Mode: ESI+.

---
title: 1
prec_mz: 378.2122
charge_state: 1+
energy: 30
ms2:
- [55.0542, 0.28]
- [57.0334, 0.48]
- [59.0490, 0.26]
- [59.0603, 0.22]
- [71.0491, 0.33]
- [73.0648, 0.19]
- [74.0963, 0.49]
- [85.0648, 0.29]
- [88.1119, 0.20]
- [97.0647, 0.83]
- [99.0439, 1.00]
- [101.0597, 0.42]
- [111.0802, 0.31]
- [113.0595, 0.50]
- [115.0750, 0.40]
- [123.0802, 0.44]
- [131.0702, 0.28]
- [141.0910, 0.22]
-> The ion is C17H32NO8+. Confidence 0.91. tR 28.7 min.
Peak formulas, by exact mass: m/z 55.0542 C4H7+; m/z 57.0334 C3H5O+; m/z 59.0490 C3H7O+; m/z 71.0491 C4H7O+; m/z 73.0648 C4H9O+; m/z 85.0648 C5H9O+; m/z 97.0647 C6H9O+; m/z 99.0439 C5H7O2+; m/z 101.0597 C5H9O2+; m/z 111.0802 C7H11O+; m/z 113.0595 C6H9O2+; m/z 115.0750 C6H11O2+; m/z 123.0802 C8H11O+; m/z 131.0702 C6H11O3+; m/z 141.0910 C8H13O2+

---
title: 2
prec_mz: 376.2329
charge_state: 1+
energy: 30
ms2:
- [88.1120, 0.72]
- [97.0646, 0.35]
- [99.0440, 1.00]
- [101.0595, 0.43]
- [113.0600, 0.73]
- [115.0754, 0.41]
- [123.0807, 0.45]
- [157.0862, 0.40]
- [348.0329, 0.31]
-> Ion formula probably C18H34NO7+. Confidence 0.67. tR 28.8 min.
Peak formulas, by exact mass: m/z 88.1120 C5H14N+; m/z 97.0646 C6H9O+; m/z 99.0440 C5H7O2+; m/z 101.0595 C5H9O2+; m/z 113.0600 C6H9O2+; m/z 115.0754 C6H11O2+; m/z 123.0807 C8H11O+; m/z 157.0862 C8H13O3+

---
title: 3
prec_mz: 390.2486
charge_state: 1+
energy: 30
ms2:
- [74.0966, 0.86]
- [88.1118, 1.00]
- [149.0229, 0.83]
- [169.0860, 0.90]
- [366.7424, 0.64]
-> Ion formula probably C19H36NO7+. Confidence 0.82. tR 28.8 min.
Peak formulas, by exact mass: m/z 74.0966 C4H12N+; m/z 88.1118 C5H14N+; m/z 149.0229 C8H5O3+; m/z 169.0860 C9H13O3+

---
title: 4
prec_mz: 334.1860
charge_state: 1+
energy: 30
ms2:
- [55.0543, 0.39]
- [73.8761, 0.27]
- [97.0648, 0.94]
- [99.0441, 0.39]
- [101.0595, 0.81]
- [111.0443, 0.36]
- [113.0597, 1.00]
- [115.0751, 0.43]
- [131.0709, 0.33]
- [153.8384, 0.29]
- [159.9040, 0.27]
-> The ion is C15H28NO7+. Confidence 0.97. tR 28.8 min.
Peak formulas, by exact mass: m/z 55.0543 C4H7+; m/z 97.0648 C6H9O+; m/z 99.0441 C5H7O2+; m/z 101.0595 C5H9O2+; m/z 111.0443 C6H7O2+; m/z 113.0597 C6H9O2+; m/z 115.0751 C6H11O2+; m/z 131.0709 C6H11O3+

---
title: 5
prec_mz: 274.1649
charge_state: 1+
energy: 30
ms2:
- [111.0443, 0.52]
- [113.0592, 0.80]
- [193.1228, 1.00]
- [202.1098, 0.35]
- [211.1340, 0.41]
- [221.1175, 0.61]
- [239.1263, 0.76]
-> C13H24NO5+; most likely C13H20O5 as [M+NH4]+. No structure assigned. Confidence 0.98. tR 28.8 min.
Peak formulas, by exact mass: m/z 111.0443 C6H7O2+; m/z 113.0592 C6H9O2+; m/z 193.1228 C12H17O2+ loss of CH7NO3; m/z 221.1175 C13H17O3+ loss of 2 H2O + NH3

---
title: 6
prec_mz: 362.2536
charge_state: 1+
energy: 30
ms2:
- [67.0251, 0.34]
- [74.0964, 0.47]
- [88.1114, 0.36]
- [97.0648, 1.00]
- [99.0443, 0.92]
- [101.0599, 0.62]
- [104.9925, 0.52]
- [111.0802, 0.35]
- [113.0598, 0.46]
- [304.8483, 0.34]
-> The ion is C18H36NO6+. Confidence 0.92. tR 28.8 min.
Peak formulas, by exact mass: m/z 74.0964 C4H12N+; m/z 88.1114 C5H14N+; m/z 97.0648 C6H9O+; m/z 99.0443 C5H7O2+; m/z 101.0599 C5H9O2+; m/z 111.0802 C7H11O+; m/z 113.0598 C6H9O2+

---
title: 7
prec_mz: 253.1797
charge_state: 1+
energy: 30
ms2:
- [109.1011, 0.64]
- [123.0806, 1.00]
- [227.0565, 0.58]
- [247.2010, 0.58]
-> The ion is C15H25O3+. Confidence 0.93. tR 28.8 min.
Peak formulas, by exact mass: m/z 109.1011 C8H13+; m/z 123.0806 C8H11O+

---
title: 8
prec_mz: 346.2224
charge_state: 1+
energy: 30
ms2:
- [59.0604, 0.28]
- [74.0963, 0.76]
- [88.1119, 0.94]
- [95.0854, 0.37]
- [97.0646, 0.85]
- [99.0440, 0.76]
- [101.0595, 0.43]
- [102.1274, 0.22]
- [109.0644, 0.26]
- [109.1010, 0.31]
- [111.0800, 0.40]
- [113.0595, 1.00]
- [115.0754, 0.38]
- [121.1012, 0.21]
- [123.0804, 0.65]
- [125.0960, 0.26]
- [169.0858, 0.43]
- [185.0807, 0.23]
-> The ion is C17H32NO6+. Confidence 0.97. tR 28.8 min.
Peak formulas, by exact mass: m/z 95.0854 C7H11+; m/z 97.0646 C6H9O+; m/z 99.0440 C5H7O2+; m/z 101.0595 C5H9O2+; m/z 109.0644 C7H9O+; m/z 109.1010 C8H13+; m/z 111.0800 C7H11O+; m/z 113.0595 C6H9O2+; m/z 115.0754 C6H11O2+; m/z 121.1012 C9H13+; m/z 123.0804 C8H11O+; m/z 125.0960 C8H13O+; m/z 169.0858 C9H13O3+; m/z 185.0807 C9H13O4+

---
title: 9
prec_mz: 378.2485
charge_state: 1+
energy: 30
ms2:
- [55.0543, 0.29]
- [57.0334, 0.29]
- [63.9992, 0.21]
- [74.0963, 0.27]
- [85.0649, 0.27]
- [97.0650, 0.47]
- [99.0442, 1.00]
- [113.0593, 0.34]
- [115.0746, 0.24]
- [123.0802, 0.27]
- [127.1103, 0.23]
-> The ion is C18H36NO7+. Confidence 0.98. tR 28.8 min.
Peak formulas, by exact mass: m/z 55.0543 C4H7+; m/z 57.0334 C3H5O+; m/z 85.0649 C5H9O+; m/z 97.0650 C6H9O+; m/z 99.0442 C5H7O2+; m/z 113.0593 C6H9O2+; m/z 115.0746 C6H11O2+; m/z 123.0802 C8H11O+

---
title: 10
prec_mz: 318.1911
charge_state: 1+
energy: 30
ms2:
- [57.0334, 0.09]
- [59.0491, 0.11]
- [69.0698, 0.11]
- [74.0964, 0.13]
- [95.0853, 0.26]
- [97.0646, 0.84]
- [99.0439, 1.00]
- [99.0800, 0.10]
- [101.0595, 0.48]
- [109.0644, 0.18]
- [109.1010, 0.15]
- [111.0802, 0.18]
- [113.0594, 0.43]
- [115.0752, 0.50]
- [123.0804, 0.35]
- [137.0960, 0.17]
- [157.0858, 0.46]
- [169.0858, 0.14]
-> The ion is C15H28NO6+. Confidence 0.94. tR 28.8 min.
Peak formulas, by exact mass: m/z 57.0334 C3H5O+; m/z 59.0491 C3H7O+; m/z 69.0698 C5H9+; m/z 95.0853 C7H11+; m/z 97.0646 C6H9O+; m/z 99.0439 C5H7O2+; m/z 99.0800 C6H11O+; m/z 101.0595 C5H9O2+; m/z 109.0644 C7H9O+; m/z 109.1010 C8H13+; m/z 111.0802 C7H11O+; m/z 113.0594 C6H9O2+; m/z 115.0752 C6H11O2+; m/z 123.0804 C8H11O+; m/z 137.0960 C9H13O+; m/z 157.0858 C8H13O3+; m/z 169.0858 C9H13O3+

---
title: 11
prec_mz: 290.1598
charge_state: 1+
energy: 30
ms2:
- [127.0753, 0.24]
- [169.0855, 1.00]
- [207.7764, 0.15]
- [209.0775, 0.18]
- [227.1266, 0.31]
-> The ion is C13H24NO6+. Confidence 0.91. tR 28.8 min.
Peak formulas, by exact mass: m/z 127.0753 C7H11O2+; m/z 169.0855 C9H13O3+; m/z 227.1266 C12H19O4+ loss of CH5NO2
Structure candidates for C13H23NO6 [M+H]+, most likely first: diethyl 2-[(2S)-4-methyl-1-nitropentan-2-yl]propanedioate, CCOC(=O)C(C(=O)OCC)C(CC(C)C)C[N+](=O)[O-], p=0.18; other, p=0.82

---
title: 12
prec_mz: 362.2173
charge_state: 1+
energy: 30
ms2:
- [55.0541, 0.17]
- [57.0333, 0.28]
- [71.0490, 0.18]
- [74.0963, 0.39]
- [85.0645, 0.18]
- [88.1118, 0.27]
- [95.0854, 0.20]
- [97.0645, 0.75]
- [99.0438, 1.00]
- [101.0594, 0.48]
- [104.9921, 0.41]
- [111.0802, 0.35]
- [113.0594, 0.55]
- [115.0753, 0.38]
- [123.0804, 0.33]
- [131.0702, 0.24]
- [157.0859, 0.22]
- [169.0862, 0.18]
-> The ion is C17H32NO7+. Confidence 0.98. tR 28.8 min.
Peak formulas, by exact mass: m/z 55.0541 C4H7+; m/z 57.0333 C3H5O+; m/z 71.0490 C4H7O+; m/z 85.0645 C5H9O+; m/z 95.0854 C7H11+; m/z 97.0645 C6H9O+; m/z 99.0438 C5H7O2+; m/z 101.0594 C5H9O2+; m/z 111.0802 C7H11O+; m/z 113.0594 C6H9O2+; m/z 115.0753 C6H11O2+; m/z 123.0804 C8H11O+; m/z 131.0702 C6H11O3+; m/z 157.0859 C8H13O3+; m/z 169.0862 C9H13O3+

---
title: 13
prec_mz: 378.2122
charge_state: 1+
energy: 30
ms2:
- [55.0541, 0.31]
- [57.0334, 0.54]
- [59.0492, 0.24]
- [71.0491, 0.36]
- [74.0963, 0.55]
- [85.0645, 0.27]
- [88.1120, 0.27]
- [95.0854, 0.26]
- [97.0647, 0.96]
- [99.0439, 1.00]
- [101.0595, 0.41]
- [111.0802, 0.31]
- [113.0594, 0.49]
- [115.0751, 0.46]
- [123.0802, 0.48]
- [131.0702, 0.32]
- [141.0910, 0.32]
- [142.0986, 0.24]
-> The ion is C17H32NO8+. Confidence 0.91. tR 28.9 min.
Peak formulas, by exact mass: m/z 55.0541 C4H7+; m/z 57.0334 C3H5O+; m/z 59.0492 C3H7O+; m/z 71.0491 C4H7O+; m/z 85.0645 C5H9O+; m/z 95.0854 C7H11+; m/z 97.0647 C6H9O+; m/z 99.0439 C5H7O2+; m/z 101.0595 C5H9O2+; m/z 111.0802 C7H11O+; m/z 113.0594 C6H9O2+; m/z 115.0751 C6H11O2+; m/z 123.0802 C8H11O+; m/z 131.0702 C6H11O3+; m/z 141.0910 C8H13O2+

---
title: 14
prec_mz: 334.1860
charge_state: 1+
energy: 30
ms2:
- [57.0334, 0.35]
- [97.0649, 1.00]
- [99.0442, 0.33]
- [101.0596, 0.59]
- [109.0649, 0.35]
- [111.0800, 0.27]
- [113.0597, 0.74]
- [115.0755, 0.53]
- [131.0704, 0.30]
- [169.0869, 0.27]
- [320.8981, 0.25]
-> The ion is C15H28NO7+. Confidence 0.97. tR 28.9 min.
Peak formulas, by exact mass: m/z 57.0334 C3H5O+; m/z 97.0649 C6H9O+; m/z 99.0442 C5H7O2+; m/z 101.0596 C5H9O2+; m/z 109.0649 C7H9O+; m/z 111.0800 C7H11O+; m/z 113.0597 C6H9O2+; m/z 115.0755 C6H11O2+; m/z 131.0704 C6H11O3+

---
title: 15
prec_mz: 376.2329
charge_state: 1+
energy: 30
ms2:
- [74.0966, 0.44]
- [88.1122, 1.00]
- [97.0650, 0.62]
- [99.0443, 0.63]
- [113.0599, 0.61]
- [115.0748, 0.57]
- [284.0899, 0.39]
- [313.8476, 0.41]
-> Ion formula probably C18H34NO7+. Confidence 0.67. tR 28.9 min.
Peak formulas, by exact mass: m/z 74.0966 C4H12N+; m/z 88.1122 C5H14N+; m/z 97.0650 C6H9O+; m/z 99.0443 C5H7O2+; m/z 113.0599 C6H9O2+; m/z 115.0748 C6H11O2+

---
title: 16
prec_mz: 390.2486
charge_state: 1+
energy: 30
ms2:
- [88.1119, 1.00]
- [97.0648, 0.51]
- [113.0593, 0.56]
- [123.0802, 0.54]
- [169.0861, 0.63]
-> Ion formula probably C19H36NO7+. Confidence 0.69. tR 28.9 min.
Peak formulas, by exact mass: m/z 88.1119 C5H14N+; m/z 97.0648 C6H9O+; m/z 113.0593 C6H9O2+; m/z 123.0802 C8H11O+; m/z 169.0861 C9H13O3+

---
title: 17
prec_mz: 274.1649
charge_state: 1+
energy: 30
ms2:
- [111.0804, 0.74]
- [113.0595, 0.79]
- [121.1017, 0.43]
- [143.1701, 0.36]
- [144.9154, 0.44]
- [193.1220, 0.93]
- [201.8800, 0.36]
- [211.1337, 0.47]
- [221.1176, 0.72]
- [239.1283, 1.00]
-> C13H24NO5+; most likely C13H20O5 as [M+NH4]+. No structure assigned. Confidence 0.95. tR 28.9 min.
Peak formulas, by exact mass: m/z 111.0804 C7H11O+; m/z 113.0595 C6H9O2+; m/z 121.1017 C9H13+; m/z 193.1220 C12H17O2+ loss of CH7NO3; m/z 221.1176 C13H17O3+ loss of 2 H2O + NH3; m/z 239.1283 C13H19O4+ loss of H2O + NH3

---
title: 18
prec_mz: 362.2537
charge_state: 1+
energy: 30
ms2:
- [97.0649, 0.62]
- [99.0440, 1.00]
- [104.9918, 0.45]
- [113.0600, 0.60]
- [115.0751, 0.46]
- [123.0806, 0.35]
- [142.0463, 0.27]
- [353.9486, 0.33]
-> The ion is C18H36NO6+. Confidence 0.92. tR 28.9 min.
Peak formulas, by exact mass: m/z 97.0649 C6H9O+; m/z 99.0440 C5H7O2+; m/z 113.0600 C6H9O2+; m/z 115.0751 C6H11O2+; m/z 123.0806 C8H11O+

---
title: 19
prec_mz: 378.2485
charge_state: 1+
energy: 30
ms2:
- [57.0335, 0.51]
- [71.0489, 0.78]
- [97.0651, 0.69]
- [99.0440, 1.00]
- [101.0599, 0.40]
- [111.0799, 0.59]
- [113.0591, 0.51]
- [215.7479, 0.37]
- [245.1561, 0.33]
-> The ion is C18H36NO7+. Confidence 0.96. tR 28.9 min.
Peak formulas, by exact mass: m/z 57.0335 C3H5O+; m/z 71.0489 C4H7O+; m/z 97.0651 C6H9O+; m/z 99.0440 C5H7O2+; m/z 101.0599 C5H9O2+; m/z 111.0799 C7H11O+; m/z 113.0591 C6H9O2+

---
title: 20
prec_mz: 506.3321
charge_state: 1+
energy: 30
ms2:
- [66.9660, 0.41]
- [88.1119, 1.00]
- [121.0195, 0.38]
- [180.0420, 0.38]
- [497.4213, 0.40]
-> No confident match or formula. tR 28.9 min.

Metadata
Source: Caenorhabditis elegans
Mass spectrometer: Thermo Orbitrap ID-X Tribrid
Run details: time: day 1 adult; material: whole worms (day 1 adults); medium: NGM plates with OP50, 51 mM NaCl; genotype: osm-8(dr170) ptr-23(dr180) double mutant; method: positive mode lipidomics, C18; sample source: C.Elegans tissue
Data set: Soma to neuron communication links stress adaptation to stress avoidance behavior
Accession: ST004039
